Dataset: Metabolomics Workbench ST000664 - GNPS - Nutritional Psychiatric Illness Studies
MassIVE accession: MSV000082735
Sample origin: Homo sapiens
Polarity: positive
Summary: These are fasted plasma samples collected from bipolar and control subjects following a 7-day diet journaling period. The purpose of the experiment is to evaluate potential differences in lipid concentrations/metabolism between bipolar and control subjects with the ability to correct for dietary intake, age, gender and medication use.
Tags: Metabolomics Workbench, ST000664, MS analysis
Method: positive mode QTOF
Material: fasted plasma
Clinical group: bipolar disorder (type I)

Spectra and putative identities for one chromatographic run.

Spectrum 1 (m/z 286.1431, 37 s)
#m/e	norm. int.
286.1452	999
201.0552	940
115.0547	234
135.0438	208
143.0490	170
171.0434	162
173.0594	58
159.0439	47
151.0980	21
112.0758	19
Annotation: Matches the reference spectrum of Piperine. Formula C17H19NO3, ion [M+H]+, structure c1c(C=CC=CC(=O)N2CCCCC2)ccc2c1OCO2.
Assigned peaks: 112.0758 = C6H10NO+ from *C(=O)N1CCCCC1; 115.0547 = C9H7+ (C8H13NO3 lost); 135.0438 = C8H7O2+ (C9H13NO lost); 143.0490 = C10H7O+ (C7H13NO2 lost); 159.0439 = C10H7O2+ (C7H13NO lost); 171.0434 = C11H7O2+ (C6H13NO lost); 173.0594 = C11H9O2+ from *C=CC=Cc1ccc2c(c1)OCO2; 201.0552 = C12H9O3+ from *C(=O)C=CC=Cc1ccc2c(c1)OCO2; 286.1452 = C17H20NO3+ (precursor)

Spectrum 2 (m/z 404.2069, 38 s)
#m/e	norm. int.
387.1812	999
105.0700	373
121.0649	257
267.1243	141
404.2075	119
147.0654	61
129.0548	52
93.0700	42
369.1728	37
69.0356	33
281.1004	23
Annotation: C22H30NO6+; most likely C22H26O6 as [M+NH4]+. No structure assigned. Confidence 0.99.
Structure candidates for C22H26O6 [M+NH4]+, most likely first: Cc1ccc(C2OC3COC(c4ccc(C)cc4)OC3C(C(O)CO)O2)cc1 (0.47); Cc1cccc(C2OC3COC(c4cccc(C)c4)OC3C(C(O)CO)O2)c1 (0.06); Cc1ccccc1C1OC2COC(c3ccccc3C)OC2C(C(O)CO)O1 (0.05); Cc1ccc(C2OCC(C3OC(c4ccc(C)cc4)OC3C(O)CO)O2)cc1 (0.04); none of these (0.38)
Assigned peaks: 93.0700 = C7H9+; 105.0700 = C8H9+; 121.0649 = C8H9O+; 129.0548 = C6H9O3+; 147.0654 = C6H11O4+; 267.1243 = C14H19O5+ (C8H11NO lost); 387.1812 = C22H27O6+ (NH3 lost); 404.2075 = C22H30NO6+ (precursor)

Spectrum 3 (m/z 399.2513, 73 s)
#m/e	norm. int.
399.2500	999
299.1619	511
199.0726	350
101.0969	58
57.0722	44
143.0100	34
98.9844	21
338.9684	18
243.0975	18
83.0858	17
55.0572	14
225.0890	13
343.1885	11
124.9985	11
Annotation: [M+H]+ of Tri(butoxyethyl)phosphate (C18H39O7P); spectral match. CCCCOCCOP(=O)(OCCOCCCC)OCCOCCCC Stereochemistry is not determined. Compound class: Organic phosphoric acids and derivatives.
Assigned peaks: 83.0858 = C6H11+; 98.9844 = H4O4P+; 101.0969 = C6H13O+ from *CCOCCCC; 143.0100 = C2H8O5P+; 199.0726 = C6H16O5P+; 225.0890 = C8H18O5P+ (C10H22O2 lost); 243.0975 = C8H20O6P+ (C10H20O lost); 299.1619 = C12H28O6P+ from *OP(=O)(OCCOCCCC)OCCOCCCC; 399.2500 = C18H40O7P+ (precursor)

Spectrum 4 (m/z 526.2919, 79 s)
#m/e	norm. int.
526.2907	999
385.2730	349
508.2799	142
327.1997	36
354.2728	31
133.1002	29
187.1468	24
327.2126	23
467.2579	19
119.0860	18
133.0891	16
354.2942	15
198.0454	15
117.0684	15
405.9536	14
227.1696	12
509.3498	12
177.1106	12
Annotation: Level 3: LPE 22:6 | C27H44NO7P | [M+H]+. Double-bond position and branching are not determined.
Assigned peaks: 119.0860 = C9H11+; 133.1002 = C10H13+; 327.1997 = C24H25N+•; 327.2126 = C25H27+ (C2H18NO7P lost); 385.2730 = C25H37O3+ (C2H8NO4P lost); 467.2579 = C25H40O6P+ (C2H5NO lost); 508.2799 = C27H43NO6P+ (H2O lost); 526.2907 = C27H45NO7P+ (precursor)

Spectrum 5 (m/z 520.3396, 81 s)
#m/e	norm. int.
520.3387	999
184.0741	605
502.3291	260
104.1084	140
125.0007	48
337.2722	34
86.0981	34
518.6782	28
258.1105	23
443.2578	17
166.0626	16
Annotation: LPC 18:2, C26H50NO7P, [M+H]+; lysophosphatidylcholine by its class-specific fragments.
Assigned peaks: 125.0007 = C2H6O4P+; 184.0741 = C5H15NO4P+; 337.2722 = C21H37O3+ (C5H14NO4P lost); 502.3291 = C26H49NO6P+ (H2O lost); 520.3387 = C26H51NO7P+ (precursor)
